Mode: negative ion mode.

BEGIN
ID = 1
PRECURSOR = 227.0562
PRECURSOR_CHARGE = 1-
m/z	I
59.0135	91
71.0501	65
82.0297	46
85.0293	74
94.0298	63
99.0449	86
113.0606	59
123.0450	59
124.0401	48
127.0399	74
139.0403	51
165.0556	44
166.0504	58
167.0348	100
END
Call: Ion formula C10H11O6-; adduct and structure open. Estimated probability 0.98. RT = 391 s Collision energy 77.
Peaks:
- 167.0348 C8H7O4- (C2H4O2 lost)
- 165.0556 C9H9O3- (CH2O3 lost)
- 139.0403 C7H7O3- (C3H4O3 lost)
- 127.0399 C6H7O3- (C4H4O3 lost)
- 123.0450 C7H7O2- (C3H4O4 lost)
- 113.0606 C6H9O2- (C4H2O4 lost)
- 99.0449 C5H7O2- (C5H4O4 lost)
- 85.0293 C4H5O2- (C6H6O4 lost)
- 71.0501 C4H7O- (C6H4O5 lost)
- 59.0135 C2H3O2- (C8H8O4 lost)

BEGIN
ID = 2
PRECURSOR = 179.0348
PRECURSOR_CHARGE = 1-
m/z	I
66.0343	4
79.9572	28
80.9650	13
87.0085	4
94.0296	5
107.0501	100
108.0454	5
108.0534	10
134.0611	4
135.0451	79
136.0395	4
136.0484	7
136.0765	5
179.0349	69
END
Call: Ion C9H7O4-, likely [M-H]- of C9H8O4; structure open. Estimated probability 0.99. RT = 394 s Collision energy 77.
Peaks:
- 179.0349 C9H7O4- (precursor)
- 135.0451 C8H7O2- (CO2 lost)
- 107.0501 C7H7O- (C2O3 lost)
- 87.0085 C3H3O3- (C6H4O lost)

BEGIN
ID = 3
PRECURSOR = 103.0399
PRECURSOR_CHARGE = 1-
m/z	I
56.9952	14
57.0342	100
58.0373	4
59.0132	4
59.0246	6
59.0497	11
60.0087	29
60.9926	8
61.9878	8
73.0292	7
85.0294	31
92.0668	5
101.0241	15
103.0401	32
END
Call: Ion formula C4H7O3-; adduct and structure open. Estimated probability 1.00. RT = 396 s Collision energy 77.
Peaks:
- 103.0401 C4H7O3- (precursor)
- 85.0294 C4H5O2- (H2O lost)
- 73.0292 C3H5O2- (CH2O lost)
- 60.9926 CHO3- (C3H6 lost)
- 59.0497 C3H7O- (CO2 lost)
- 59.0132 C2H3O2- (C2H4O lost)
- 57.0342 C3H5O- (CH2O2 lost)

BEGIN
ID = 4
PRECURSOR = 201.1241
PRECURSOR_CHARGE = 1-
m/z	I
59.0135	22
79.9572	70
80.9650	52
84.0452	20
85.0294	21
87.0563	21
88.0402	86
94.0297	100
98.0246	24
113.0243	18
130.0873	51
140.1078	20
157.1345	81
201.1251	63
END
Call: Ion C9H17N2O3-, likely [M-H]- of C9H18N2O3; structure open. Class: Carboxylic acids and derivatives. Estimated probability 1.00. RT = 397 s Collision energy 77.
Peaks:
- 201.1251 C9H17N2O3- (precursor)
- 157.1345 C8H17N2O- (CO2 lost)
- 140.1078 C8H14NO- (CH3NO2 lost)
- 130.0873 C6H12NO2- (C3H5NO lost)
- 113.0243 C5H5O3- (C4H12N2 lost)
- 98.0246 C4H4NO2- (C5H13NO lost)
- 94.0297 C5H4NO- (C4H13NO2 lost)
- 88.0402 C3H6NO2- (C6H11NO lost)
- 87.0563 C3H7N2O- (C6H10O2 lost)
- 85.0294 C4H5O2- (C5H12N2O lost)
- 84.0452 C4H6NO- (C5H11NO2 lost)
- 59.0135 C2H3O2- (C7H14N2O lost)

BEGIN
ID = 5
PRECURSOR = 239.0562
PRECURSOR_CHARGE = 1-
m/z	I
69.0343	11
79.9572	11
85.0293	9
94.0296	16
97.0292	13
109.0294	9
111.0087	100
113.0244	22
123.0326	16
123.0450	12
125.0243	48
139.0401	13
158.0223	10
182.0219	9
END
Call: Best ion formula, uncertain: C11H11O6-. Estimated probability 0.79. RT = 397 s Collision energy 77.
Peaks:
- 158.0223 C6H6O5-•
- 139.0401 C7H7O3- (C4H4O3 lost)
- 125.0243 C6H5O3- (C5H6O3 lost)
- 123.0450 C7H7O2- (C4H4O4 lost)
- 113.0244 C5H5O3- (C6H6O3 lost)
- 111.0087 C5H3O3- (C6H8O3 lost)
- 109.0294 C6H5O2- (C5H6O4 lost)
- 97.0292 C5H5O2- (C6H6O4 lost)
- 85.0293 C4H5O2- (C7H6O4 lost)
- 69.0343 C4H5O- (C7H6O5 lost)

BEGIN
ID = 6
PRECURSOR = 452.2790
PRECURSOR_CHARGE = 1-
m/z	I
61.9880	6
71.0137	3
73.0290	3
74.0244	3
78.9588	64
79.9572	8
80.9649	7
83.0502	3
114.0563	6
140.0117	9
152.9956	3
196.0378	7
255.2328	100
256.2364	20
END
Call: Lipid: LPE 16:0 (C21H44NO7P, [M-H]-). RT = 399 s Collision energy 77.
Peaks:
- 255.2328 C16H31O2- (C5H12NO5P lost)
- 196.0378 C5H11NO5P-
- 140.0117 C2H7NO4P-
- 114.0563 C5H8NO2-
- 78.9588 O3P-

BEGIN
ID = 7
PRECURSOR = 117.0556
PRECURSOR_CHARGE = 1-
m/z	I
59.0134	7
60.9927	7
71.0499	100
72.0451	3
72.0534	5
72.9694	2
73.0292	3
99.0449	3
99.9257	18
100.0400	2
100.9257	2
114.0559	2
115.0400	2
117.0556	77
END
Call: Ion formula C5H9O3-; adduct and structure open. Estimated probability 1.00. RT = 404 s Collision energy 77.
Peaks:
- 117.0556 C5H9O3- (precursor)
- 71.0499 C4H7O- (CH2O2 lost)
- 60.9927 CHO3- (C4H8 lost)
- 59.0134 C2H3O2- (C3H6O lost)

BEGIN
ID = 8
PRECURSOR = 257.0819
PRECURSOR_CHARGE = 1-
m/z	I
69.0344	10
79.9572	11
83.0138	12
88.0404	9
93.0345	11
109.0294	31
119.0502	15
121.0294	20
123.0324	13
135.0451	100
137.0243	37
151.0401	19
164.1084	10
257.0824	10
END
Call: Ion formula C15H13O4-; adduct and structure open. Estimated probability 1.00. RT = 405 s Collision energy 77.
Peaks:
- 257.0824 C15H13O4- (precursor)
- 151.0401 C8H7O3- (C7H6O lost)
- 137.0243 C7H5O3- (C8H8O lost)
- 135.0451 C8H7O2- (C7H6O2 lost)
- 121.0294 C7H5O2- (C8H8O2 lost)
- 119.0502 C8H7O- (C7H6O3 lost)
- 109.0294 C6H5O2- (C9H8O2 lost)
- 93.0345 C6H5O- (C9H8O3 lost)
- 83.0138 C4H3O2- (C11H10O2 lost)
- 69.0344 C4H5O- (C11H8O3 lost)

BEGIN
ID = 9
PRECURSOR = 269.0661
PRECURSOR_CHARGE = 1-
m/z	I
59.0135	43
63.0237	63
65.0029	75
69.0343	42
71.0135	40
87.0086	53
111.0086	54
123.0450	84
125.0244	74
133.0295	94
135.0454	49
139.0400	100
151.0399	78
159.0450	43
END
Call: Best ion formula, uncertain: C12H13O7-. Estimated probability 0.61. RT = 408 s Collision energy 77.
Peaks:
- 159.0450 C10H7O2- (C2H6O5 lost)
- 151.0399 C8H7O3- (C4H6O4 lost)
- 139.0400 C7H7O3- (C5H6O4 lost)
- 135.0454 C8H7O2- (C4H6O5 lost)
- 133.0295 C8H5O2- (C4H8O5 lost)
- 125.0244 C6H5O3- (C6H8O4 lost)
- 123.0450 C7H7O2- (C5H6O5 lost)
- 111.0086 C5H3O3- (C7H10O4 lost)
- 87.0086 C3H3O3- (C9H10O4 lost)
- 71.0135 C3H3O2- (C9H10O5 lost)
- 69.0343 C4H5O-
- 65.0029 C4HO-
- 63.0237 C5H3-
- 59.0135 C2H3O2-

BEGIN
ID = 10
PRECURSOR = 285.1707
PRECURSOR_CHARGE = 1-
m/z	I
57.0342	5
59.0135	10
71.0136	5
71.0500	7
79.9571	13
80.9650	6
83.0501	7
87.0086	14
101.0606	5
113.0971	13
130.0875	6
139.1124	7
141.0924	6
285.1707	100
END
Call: Ion C15H25O5-, likely [M-H]- of C15H26O5; structure open. Estimated probability 0.94. RT = 408 s Collision energy 77.
Peaks:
- 285.1707 C15H25O5- (precursor)
- 141.0924 C8H13O2- (C7H12O3 lost)
- 139.1124 C9H15O- (C6H10O4 lost)
- 113.0971 C7H13O- (C8H12O4 lost)
- 101.0606 C5H9O2- (C10H16O3 lost)
- 87.0086 C3H3O3- (C12H22O2 lost)
- 83.0501 C5H7O-
- 71.0500 C4H7O-
- 71.0136 C3H3O2-
- 59.0135 C2H3O2-
- 57.0342 C3H5O-

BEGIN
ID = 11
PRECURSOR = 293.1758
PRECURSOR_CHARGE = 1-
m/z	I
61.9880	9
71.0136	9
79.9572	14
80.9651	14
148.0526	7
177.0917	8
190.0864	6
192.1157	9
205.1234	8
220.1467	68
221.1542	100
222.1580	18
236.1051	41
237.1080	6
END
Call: Ion C17H25O4-, likely [M-H]- of C17H26O4; structure open. Estimated probability 0.91. RT = 408 s Collision energy 77.
Chance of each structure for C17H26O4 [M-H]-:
- CC(C)(C)C1=CC(O)(CCC(=O)O)C=C(C(C)(C)C)C1=O: 32%
- 2-(3,5-ditert-butyl-4-hydroxyphenoxy)propanoic acid, CC(Oc1cc(C(C)(C)C)c(O)c(C(C)(C)C)c1)C(=O)O: 10%
- something else: 58%
Peaks:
- 236.1051 C13H16O4-•
- 221.1542 C14H21O2- (C3H4O2 lost)
- 220.1467 C14H20O2-•
- 205.1234 C13H17O2- (C4H8O2 lost)
- 177.0917 C11H13O2- (C6H12O2 lost)
- 71.0136 C3H3O2-

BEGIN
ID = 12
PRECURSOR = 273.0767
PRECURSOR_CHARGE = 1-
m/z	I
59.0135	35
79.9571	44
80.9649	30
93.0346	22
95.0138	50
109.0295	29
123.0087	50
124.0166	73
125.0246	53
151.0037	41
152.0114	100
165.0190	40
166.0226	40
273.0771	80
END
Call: Ion C15H13O5-, likely [M-H]- of C15H14O5; structure open. Class: Stilbenes. Estimated probability 1.00. RT = 411 s Collision energy 77.
Peaks:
- 273.0771 C15H13O5- (precursor)
- 165.0190 C8H5O4- (C7H8O lost)
- 152.0114 C7H4O4-•
- 125.0246 C6H5O3- (C9H8O2 lost)
- 124.0166 C6H4O3-•
- 109.0295 C6H5O2- (C9H8O3 lost)
- 95.0138 C5H3O2- (C10H10O3 lost)
- 93.0346 C6H5O- (C9H8O4 lost)
- 59.0135 C2H3O2-

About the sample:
Study organism: Mus musculus
Instrument: Thermo Q Exactive Orbitrap
Preparation in this study: Stool homogenized in 50% acetonitrile, extracted with cold methanol containing labelled internal standards; 10 uL injected on HILIC (ZIC-pHILIC) LC-MS, Q Exactive Orbitrap, full scan with polarity switching, 85-1275 m/z; IDEOM processing.
This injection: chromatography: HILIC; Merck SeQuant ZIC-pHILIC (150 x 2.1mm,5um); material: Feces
Dataset: Human to mouse microbiota transfer model demonstrates disease-modifying effects of the short-chain fatty acid biotherapy modified microbiota
